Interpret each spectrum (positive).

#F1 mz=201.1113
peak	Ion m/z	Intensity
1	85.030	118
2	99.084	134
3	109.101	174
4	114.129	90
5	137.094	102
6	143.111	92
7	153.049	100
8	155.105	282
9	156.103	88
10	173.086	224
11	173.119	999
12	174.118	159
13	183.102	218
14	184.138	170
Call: Ion formula C10H17O4+; adduct and structure open. (p = 0.91). Observed at 2.9 min.
Fragment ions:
  109.101: C8H13+ (C2H4O4 lost)
  173.119: C9H17O3+ (CO lost)
  183.102: C10H15O3+ (H2O lost)

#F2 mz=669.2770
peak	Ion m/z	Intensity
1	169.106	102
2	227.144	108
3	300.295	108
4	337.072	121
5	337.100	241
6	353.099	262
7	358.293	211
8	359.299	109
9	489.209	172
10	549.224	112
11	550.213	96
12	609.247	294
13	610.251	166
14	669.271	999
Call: Ion C36H40F3N2O7+; neutral C36H39F3N2O7, RDBE 17; structure open. Observed at 4.7 min.

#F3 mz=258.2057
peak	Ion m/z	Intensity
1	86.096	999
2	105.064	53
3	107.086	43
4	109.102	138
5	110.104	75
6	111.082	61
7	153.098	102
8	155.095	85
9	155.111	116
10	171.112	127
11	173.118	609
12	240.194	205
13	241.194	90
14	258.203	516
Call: C14H28NO3+; most likely C14H27NO3 as [M+H]+. No structure assigned. (p = 0.73). Observed at 5.3 min.
Fragment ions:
  86.096: C5H12N+
  107.086: C8H11+
  109.102: C8H13+
  111.082: C7H11O+
  173.118: C9H17O3+ (C5H11N lost)
  240.194: C14H26NO2+ (H2O lost)
  258.203: precursor

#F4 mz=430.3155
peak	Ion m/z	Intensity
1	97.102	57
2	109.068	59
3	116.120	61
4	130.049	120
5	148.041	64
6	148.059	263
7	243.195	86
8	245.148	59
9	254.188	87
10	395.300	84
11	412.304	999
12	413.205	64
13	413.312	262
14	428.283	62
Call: Tentative composition C23H44NO6+. (p = 0.54). Observed at 5.6 min.
Fragment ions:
  97.102: C7H13+
  130.049: C5H8NO3+
  148.041: C8H6NO2+
  148.059: C5H10NO4+
  243.195: C14H27O3+
  412.304: C23H42NO5+ (H2O lost)

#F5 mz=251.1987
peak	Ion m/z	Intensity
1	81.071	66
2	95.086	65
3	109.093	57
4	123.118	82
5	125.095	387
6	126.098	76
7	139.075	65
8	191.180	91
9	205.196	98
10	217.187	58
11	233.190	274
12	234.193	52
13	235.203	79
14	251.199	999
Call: Ion formula C16H27O2+; adduct and structure open. (p = 0.94). Observed at 5.7 min.
Fragment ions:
  81.071: C6H9+
  95.086: C7H11+
  123.118: C9H15+
  125.095: C8H13O+
  139.075: C8H11O2+
  191.180: C14H23+ (C2H4O2 lost)
  205.196: C15H25+ (CH2O2 lost)
  233.190: C16H25O+ (H2O lost)
  251.199: precursor

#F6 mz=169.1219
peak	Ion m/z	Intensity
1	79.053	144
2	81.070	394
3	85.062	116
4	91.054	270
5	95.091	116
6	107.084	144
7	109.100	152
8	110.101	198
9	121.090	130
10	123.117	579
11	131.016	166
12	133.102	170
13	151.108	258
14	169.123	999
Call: Ion formula C10H17O2+; adduct and structure open. (p = 1.00). Observed at 6.3 min.
Fragment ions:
  79.053: C6H7+ (C4H10O2 lost)
  81.070: C6H9+ (C4H8O2 lost)
  91.054: C7H7+ (C3H10O2 lost)
  107.084: C8H11+ (C2H6O2 lost)
  109.100: C8H13+ (C2H4O2 lost)
  123.117: C9H15+ (CH2O2 lost)
  133.102: C10H13+ (2 H2O lost)
  169.123: precursor
Ranked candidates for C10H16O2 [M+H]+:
  jasmolactone, CC=CCCC1CCCC(=O)O1 0.17
  CC1COC(=O)C2C(C)CCC12 0.07
  Geranic acid, CC(C)=CCCC(C)=CC(=O)O 0.04
  cicrotoic acid, CC(=CC(=O)O)C1CCCCC1 0.04
  not listed 0.68

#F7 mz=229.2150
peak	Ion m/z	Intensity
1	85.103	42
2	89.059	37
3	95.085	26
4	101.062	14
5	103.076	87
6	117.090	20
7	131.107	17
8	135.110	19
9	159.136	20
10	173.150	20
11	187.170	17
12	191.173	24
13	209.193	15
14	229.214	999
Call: Ion formula C14H29O2+; adduct and structure open. Class: Fatty Acyls. (p = 0.97). Observed at 7.0 min.
Fragment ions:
  95.085: C7H11+
  103.076: C5H11O2+
  117.090: C6H13O2+
  131.107: C7H15O2+ (C7H14 lost)
  187.170: C11H23O2+ (C3H6 lost)
  229.214: precursor
Ranked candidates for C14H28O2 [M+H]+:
  Ethyl dodecanoate, CCCCCCCCCCCC(=O)OCC 0.23
  Methyl tridecanoate, CCCCCCCCCCCCC(=O)OC 0.07
  Dodecyl acetate, CCCCCCCCCCCCOC(C)=O 0.05
  Myristic acid, CCCCCCCCCCCCCC(=O)O 0.04
  not listed 0.61

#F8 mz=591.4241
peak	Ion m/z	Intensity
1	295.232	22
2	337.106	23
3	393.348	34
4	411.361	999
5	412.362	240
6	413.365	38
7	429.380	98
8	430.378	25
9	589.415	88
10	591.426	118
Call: C35H59O7+; most likely C35H58O7 as [M+H]+. No structure assigned. (p = 0.92). Observed at 7.2 min.
Fragment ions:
  411.361: C29H47O+
  591.426: precursor
Ranked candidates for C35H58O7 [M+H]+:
  CCC(CCC(C)C1CCC2C3C(=O)C=C4CC(OC5OC(CO)C(O)C(O)C5O)CCC4(C)C3CCC12C)C(C)C 0.47
  not listed 0.53

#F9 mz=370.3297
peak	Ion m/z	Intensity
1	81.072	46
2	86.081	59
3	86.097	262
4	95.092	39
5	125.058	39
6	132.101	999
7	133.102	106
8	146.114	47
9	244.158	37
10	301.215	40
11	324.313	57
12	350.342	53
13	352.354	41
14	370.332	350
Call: Ion formula C22H44NO3+; adduct and structure open. (p = 0.98). Observed at 7.6 min.
Fragment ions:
  86.097: C5H12N+
  132.101: C6H14NO2+
  370.332: precursor

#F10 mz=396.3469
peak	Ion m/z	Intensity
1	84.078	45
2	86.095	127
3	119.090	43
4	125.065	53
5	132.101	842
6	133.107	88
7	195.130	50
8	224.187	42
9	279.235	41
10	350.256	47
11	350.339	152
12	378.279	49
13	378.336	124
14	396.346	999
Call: C24H46NO3+; most likely C24H45NO3 as [M+H]+. No structure assigned. Class: Carboxylic acids and derivatives. (p = 0.93). Observed at 7.7 min.
Fragment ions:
  86.095: C5H12N+
  132.101: C6H14NO2+
  279.235: C18H31O2+
  350.339: C23H44NO+ (CH2O2 lost)
  378.336: C24H44NO2+ (H2O lost)
  396.346: precursor

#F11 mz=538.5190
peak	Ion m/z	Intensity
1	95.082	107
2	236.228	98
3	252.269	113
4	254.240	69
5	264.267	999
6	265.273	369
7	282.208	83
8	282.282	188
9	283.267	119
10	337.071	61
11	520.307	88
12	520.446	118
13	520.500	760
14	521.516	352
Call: Cer 18:1;O2/16:0, C34H67NO3, [M+H]+; ceramide by its class-specific fragments. Double-bond positions are not determined. Observed at 9.9 min.
Fragment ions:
  252.269: C17H34N+
  264.267: C18H34N+
  282.282: C18H36NO+

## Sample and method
Organism: Homo sapiens
Instrument: maXis
Material: skin swab
Treatment: decomposition of donor body outdoors
Method: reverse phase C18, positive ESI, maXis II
Extract: 80% methanol
Clinical group: deceased
Dataset: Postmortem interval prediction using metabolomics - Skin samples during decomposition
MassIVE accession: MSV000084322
